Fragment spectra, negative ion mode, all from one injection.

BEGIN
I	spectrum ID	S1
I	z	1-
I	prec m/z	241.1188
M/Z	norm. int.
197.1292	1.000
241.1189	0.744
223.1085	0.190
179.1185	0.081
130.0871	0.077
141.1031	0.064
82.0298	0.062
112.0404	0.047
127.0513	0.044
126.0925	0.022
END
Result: Ion formula C11H17N2O4-; adduct and structure open. Estimated probability 1.00. It comes off at 190 s. CE 30.
Peaks:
  82.0298 C4H4NO-
  112.0404 C5H6NO2-
  127.0513 C5H7N2O2-
  130.0871 C6H12NO2-
  141.1031 C7H13N2O-
  179.1185 C10H15N2O-
  197.1292 C10H17N2O2-
  223.1085 C11H15N2O3-
  241.1189 C11H17N2O4- (precursor)

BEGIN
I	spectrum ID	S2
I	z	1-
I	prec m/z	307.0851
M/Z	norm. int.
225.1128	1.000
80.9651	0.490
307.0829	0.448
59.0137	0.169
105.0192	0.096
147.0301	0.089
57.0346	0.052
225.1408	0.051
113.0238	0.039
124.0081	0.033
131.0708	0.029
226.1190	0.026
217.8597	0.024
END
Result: Ion formula C12H19O7S-; adduct and structure open. Estimated probability 0.99. It comes off at 193 s. CE 30.
Peaks:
  57.0346 C3H5O-
  59.0137 C2H3O2-
  80.9651 HO3S-
  105.0192 C3H5O4-
  147.0301 C5H7O5-
  225.1128 C12H17O4-
  307.0829 C12H19O7S- (precursor)

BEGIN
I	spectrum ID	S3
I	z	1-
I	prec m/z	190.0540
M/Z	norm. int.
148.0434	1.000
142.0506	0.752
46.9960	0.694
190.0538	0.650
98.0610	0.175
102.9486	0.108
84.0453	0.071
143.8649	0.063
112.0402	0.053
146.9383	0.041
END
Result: Putatively N-acetyl-dl-methionine (C7H13NO3S, [M-H]-): CSCCC(N=C(C)O)C(=O)O. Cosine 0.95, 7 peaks. It comes off at 193 s. CE 30.
Peaks:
  46.9960 CH3S-
  84.0453 C4H6NO-
  98.0610 C5H8NO-
  112.0402 C5H6NO2-
  142.0506 C6H8NO3-
  148.0434 C5H10NO2S-
  190.0538 C7H12NO3S- (precursor)

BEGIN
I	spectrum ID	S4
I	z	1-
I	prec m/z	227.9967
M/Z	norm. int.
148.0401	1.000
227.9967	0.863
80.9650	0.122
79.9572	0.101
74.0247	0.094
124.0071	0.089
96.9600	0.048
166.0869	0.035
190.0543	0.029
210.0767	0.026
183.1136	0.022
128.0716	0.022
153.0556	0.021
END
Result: Ion C8H6NO5S-, likely [M-H]- of C8H7NO5S; structure open. Estimated probability 0.96. It comes off at 194 s. CE 30.
Ranked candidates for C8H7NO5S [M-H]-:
  (2-oxo-1,3-dihydroindol-5-yl) hydrogen sulfate, O=C1Cc2cc(OS(=O)(=O)O)ccc2N1, p=24%
  (5-hydroxy-1H-indol-6-yl) hydrogen sulfate, O=S(=O)(O)Oc1cc2[nH]ccc2cc1O, p=6%
  5,6-dihydroxyindole-1-sulfonic acid, O=S(=O)(O)n1ccc2cc(O)c(O)cc21, p=5%
  none of these, p=65%
Peaks:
  80.9650 HO3S-
  96.9600 HO4S-
  148.0401 C8H6NO2-
  227.9967 C8H6NO5S- (precursor)

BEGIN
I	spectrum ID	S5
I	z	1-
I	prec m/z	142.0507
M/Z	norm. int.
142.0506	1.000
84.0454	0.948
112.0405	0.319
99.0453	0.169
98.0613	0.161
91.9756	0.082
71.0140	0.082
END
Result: Ion formula C6H8NO3-; adduct and structure open. Estimated probability 1.00. It comes off at 195 s. CE 30.
Peaks:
  71.0140 C3H3O2-
  84.0454 C4H6NO-
  98.0613 C5H8NO-
  99.0453 C5H7O2-
  112.0405 C5H6NO2-
  142.0506 C6H8NO3- (precursor)

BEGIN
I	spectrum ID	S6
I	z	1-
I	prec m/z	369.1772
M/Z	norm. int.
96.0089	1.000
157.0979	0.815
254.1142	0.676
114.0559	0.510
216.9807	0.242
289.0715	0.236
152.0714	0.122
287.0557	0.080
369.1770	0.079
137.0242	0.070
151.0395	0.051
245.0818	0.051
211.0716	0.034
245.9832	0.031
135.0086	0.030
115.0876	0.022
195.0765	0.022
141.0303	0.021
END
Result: Ion C16H25N4O6-, likely [M-H]- of C16H26N4O6; structure open. Estimated probability 0.97. It comes off at 196 s. CE 30.
Ranked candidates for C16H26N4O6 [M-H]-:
  CC(=O)NC(C(=O)NC(CC(N)=O)C(=O)N1CCCC1C(=O)O)C(C)C (in silico), p=15%
  none of these, p=85%
Peaks:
  96.0089 C4H2NO2-
  114.0559 C5H8NO2-
  137.0242 C7H5O3-
  151.0395 C8H7O3-
  152.0714 C8H10NO2-
  157.0979 C7H13N2O2-
  245.0818 C14H13O4-
  254.1142 C11H16N3O4-
  369.1770 C16H25N4O6- (precursor)

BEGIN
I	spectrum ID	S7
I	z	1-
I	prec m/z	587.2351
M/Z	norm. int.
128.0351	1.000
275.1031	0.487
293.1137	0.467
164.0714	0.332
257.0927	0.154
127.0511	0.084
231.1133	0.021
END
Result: Ion formula C28H35N4O10-; adduct and structure open. Estimated probability 0.99. It comes off at 197 s. CE 30.
Peaks:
  127.0511 C5H7N2O2-
  128.0351 C5H6NO3-
  164.0714 C9H10NO2-
  257.0927 C14H13N2O3-
  275.1031 C14H15N2O4-
  293.1137 C14H17N2O5-

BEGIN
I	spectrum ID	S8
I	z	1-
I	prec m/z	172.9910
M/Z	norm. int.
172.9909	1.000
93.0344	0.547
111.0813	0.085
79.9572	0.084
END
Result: Best structure, with high confidence: Phenylsulfate, O=S(=O)(O)Oc1ccccc1 (C6H6O4S, [M-H]-). Estimated probability 0.90. It comes off at 202 s. CE 30.
Ranked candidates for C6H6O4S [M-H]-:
  Phenylsulfate, O=S(=O)(O)Oc1ccccc1, p=90%
  none of these, p=10%
Peaks:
  93.0344 C6H5O-
  172.9909 C6H5O4S- (precursor)

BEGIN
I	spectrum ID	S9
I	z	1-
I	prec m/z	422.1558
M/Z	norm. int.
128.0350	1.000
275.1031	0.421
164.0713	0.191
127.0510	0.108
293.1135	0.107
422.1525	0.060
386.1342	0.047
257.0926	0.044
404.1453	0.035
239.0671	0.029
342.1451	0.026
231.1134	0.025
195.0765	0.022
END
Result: Ion C19H24N3O8-, likely [M-H]- of C19H25N3O8; structure open. Class: Carboxylic acids and derivatives. Estimated probability 1.00. It comes off at 202 s. CE 30.
Ranked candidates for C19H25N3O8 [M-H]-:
  Glu-Glu-Phe, NC(CCC(=O)O)C(=O)NC(CCC(=O)O)C(=O)NC(Cc1ccccc1)C(=O)O, p=23%
  NC(CCC(=O)NC(CCC(=O)O)C(=O)NC(Cc1ccccc1)C(=O)O)C(=O)O (in silico), p=6%
  none of these, p=71%
Peaks:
  127.0510 C5H7N2O2-
  128.0350 C5H6NO3-
  164.0713 C9H10NO2-
  257.0926 C14H13N2O3-
  275.1031 C14H15N2O4-
  293.1135 C14H17N2O5-
  386.1342 C19H20N3O6-
  422.1525 C19H24N3O8- (precursor)

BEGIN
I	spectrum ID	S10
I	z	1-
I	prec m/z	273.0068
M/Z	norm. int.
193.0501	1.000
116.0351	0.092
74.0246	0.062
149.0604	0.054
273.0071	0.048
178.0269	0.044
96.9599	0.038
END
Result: Ion C10H9O7S-, likely [M-H]- of C10H10O7S; structure open. Estimated probability 0.99. It comes off at 204 s. CE 30.
Ranked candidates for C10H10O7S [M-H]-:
  ferulic acid 4-sulfate, COc1cc(C=CC(=O)O)ccc1OS(=O)(=O)O, p=48%
  Isoferulic acid 3-sulfate, COc1ccc(C=CC(=O)O)cc1OS(=O)(=O)O, p=9%
  none of these, p=43%
Peaks:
  149.0604 C9H9O2-
  193.0501 C10H9O4-
  273.0071 C10H9O7S- (precursor)

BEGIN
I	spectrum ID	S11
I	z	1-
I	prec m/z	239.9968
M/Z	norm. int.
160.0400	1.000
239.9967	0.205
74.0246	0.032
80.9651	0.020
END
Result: Ion C9H6NO5S-, likely [M-H]- of C9H7NO5S; structure open. Estimated probability 0.84. It comes off at 205 s. CE 30.
Peaks:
  160.0400 C9H6NO2-
  239.9967 C9H6NO5S- (precursor)

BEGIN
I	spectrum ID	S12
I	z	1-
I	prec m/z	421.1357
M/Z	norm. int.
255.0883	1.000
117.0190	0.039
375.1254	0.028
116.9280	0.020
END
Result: Ion formula C18H21N4O8-; adduct and structure open. Estimated probability 1.00. It comes off at 206 s. CE 30.
Peaks:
  255.0883 C13H11N4O2-

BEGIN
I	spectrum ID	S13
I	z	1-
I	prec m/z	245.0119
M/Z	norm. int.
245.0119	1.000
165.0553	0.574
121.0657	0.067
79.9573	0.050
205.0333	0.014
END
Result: Ion formula C9H9O6S-; adduct and structure open. Estimated probability 1.00. It comes off at 207 s. CE 30.
Peaks:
  121.0657 C8H9O-
  165.0553 C9H9O3-
  245.0119 C9H9O6S- (precursor)

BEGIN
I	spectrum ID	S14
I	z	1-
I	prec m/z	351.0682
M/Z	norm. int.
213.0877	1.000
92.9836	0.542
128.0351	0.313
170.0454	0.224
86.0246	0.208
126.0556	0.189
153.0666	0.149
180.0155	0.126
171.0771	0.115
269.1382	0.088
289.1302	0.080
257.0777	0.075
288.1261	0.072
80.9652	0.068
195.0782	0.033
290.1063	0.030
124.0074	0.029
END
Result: Ion C12H19N2O6S2-, likely [M-H]- of C12H20N2O6S2; structure open. Class: Carboxylic acids and derivatives. Estimated probability 0.99. It comes off at 208 s. CE 30.
Peaks:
  80.9652 HO3S-
  86.0246 C3H4NO2-
  126.0556 C6H8NO2-
  128.0351 C5H6NO3-
  153.0666 C7H9N2O2-
  170.0454 C7H8NO4-
  171.0771 C7H11N2O3-
  180.0155 C5H10NO2S2-
  213.0877 C9H13N2O4-

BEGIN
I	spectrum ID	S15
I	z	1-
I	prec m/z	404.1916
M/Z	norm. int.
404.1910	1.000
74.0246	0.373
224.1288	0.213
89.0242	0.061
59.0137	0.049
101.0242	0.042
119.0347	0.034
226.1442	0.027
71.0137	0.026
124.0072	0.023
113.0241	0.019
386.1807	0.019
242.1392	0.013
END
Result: Ion formula C18H30NO9-; adduct and structure open. Estimated probability 0.98. It comes off at 208 s. CE 30.
Peaks:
  59.0137 C2H3O2-
  71.0137 C3H3O2-
  74.0246 C2H4NO2-
  89.0242 C3H5O3-
  101.0242 C4H5O3-
  113.0241 C5H5O3-
  119.0347 C4H7O4-
  224.1288 C12H18NO3-
  226.1442 C12H20NO3-
  386.1807 C18H28NO8-
  404.1910 C18H30NO9- (precursor)

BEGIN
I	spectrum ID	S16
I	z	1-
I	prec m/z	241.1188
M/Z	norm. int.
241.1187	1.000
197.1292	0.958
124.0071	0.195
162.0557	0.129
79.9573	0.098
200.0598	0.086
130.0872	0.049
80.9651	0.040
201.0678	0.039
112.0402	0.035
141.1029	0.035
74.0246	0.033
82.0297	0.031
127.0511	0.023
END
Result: Ion C11H17N2O4-, likely [M-H]- of C11H18N2O4; structure open. Class: Carboxylic acids and derivatives. Estimated probability 1.00. It comes off at 213 s. CE 30.
Ranked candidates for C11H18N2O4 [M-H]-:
  Pyroglutamylleucine, CC(C)CC(NC(=O)C1CCC(=O)N1)C(=O)O, p=21%
  PyroglutamylIsoleucine, CCC(C)C(NC(=O)C1CCC(=O)N1)C(=O)O, p=4%
  none of these, p=75%
Peaks:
  130.0872 C6H12NO2-
  162.0557 C9H8NO2-
  197.1292 C10H17N2O2-
  241.1187 C11H17N2O4- (precursor)

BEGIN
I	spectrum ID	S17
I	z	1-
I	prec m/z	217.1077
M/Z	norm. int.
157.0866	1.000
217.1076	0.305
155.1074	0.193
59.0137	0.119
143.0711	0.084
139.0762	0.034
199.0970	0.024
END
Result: Ion formula C10H17O5-; adduct and structure open. Estimated probability 1.00. It comes off at 216 s. CE 30.
Peaks:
  59.0137 C2H3O2-
  143.0711 C7H11O3-
  155.1074 C9H15O2-
  157.0866 C8H13O3-
  217.1076 C10H17O5- (precursor)

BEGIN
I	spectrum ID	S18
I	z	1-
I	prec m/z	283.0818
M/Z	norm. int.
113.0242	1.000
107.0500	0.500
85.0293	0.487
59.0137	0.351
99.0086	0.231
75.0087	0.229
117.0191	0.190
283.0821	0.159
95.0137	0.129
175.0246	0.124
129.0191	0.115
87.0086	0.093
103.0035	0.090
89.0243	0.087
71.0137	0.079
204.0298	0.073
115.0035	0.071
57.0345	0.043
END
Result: Putatively P-cresol glucuronide (C13H16O7, [M-H]-): Cc1ccc(OC2OC(C(=O)O)C(O)C(O)C2O)cc1 A positional isomer or stereoisomer could give the same spectrum. It comes off at 220 s. CE 30.
Peaks:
  57.0345 C3H5O-
  59.0137 C2H3O2-
  71.0137 C3H3O2-
  75.0087 C2H3O3-
  85.0293 C4H5O2-
  87.0086 C3H3O3-
  89.0243 C3H5O3-
  95.0137 C5H3O2-
  99.0086 C4H3O3-
  103.0035 C3H3O4-
  107.0500 C7H7O-
  113.0242 C5H5O3-
  115.0035 C4H3O4-
  117.0191 C4H5O4-
  129.0191 C5H5O4-
  175.0246 C6H7O6-
  283.0821 C13H15O7- (precursor)

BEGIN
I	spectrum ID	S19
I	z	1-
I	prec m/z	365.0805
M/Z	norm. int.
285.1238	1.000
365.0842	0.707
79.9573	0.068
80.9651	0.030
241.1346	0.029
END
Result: Ion C16H17N2O6S-, likely [M-H]- of C16H18N2O6S; structure open. Estimated probability 0.96. It comes off at 220 s. CE 30.
Peaks:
  285.1238 C16H17N2O3-
  365.0842 C16H17N2O6S- (precursor)

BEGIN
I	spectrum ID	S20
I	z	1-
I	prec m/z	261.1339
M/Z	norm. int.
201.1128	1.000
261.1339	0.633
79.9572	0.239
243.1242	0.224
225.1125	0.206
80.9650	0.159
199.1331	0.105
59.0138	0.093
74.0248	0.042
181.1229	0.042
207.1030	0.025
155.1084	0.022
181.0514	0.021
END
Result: Ion formula C12H21O6-; adduct and structure open. Estimated probability 1.00. It comes off at 222 s. CE 30.
Peaks:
  59.0138 C2H3O2-
  181.1229 C11H17O2-
  199.1331 C11H19O3-
  201.1128 C10H17O4-
  225.1125 C12H17O4-
  243.1242 C12H19O5-
  261.1339 C12H21O6- (precursor)

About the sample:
Source: Mus musculus
Mass spectrometer: Thermo Orbitrap Exploris 120
Extract: 80% methanol-water
Dose: 0 mg/kg
Material: ileal contents
Treatment: saline control (gavage)
Time: 8 weeks
Strain: C57BL/6J
Dataset: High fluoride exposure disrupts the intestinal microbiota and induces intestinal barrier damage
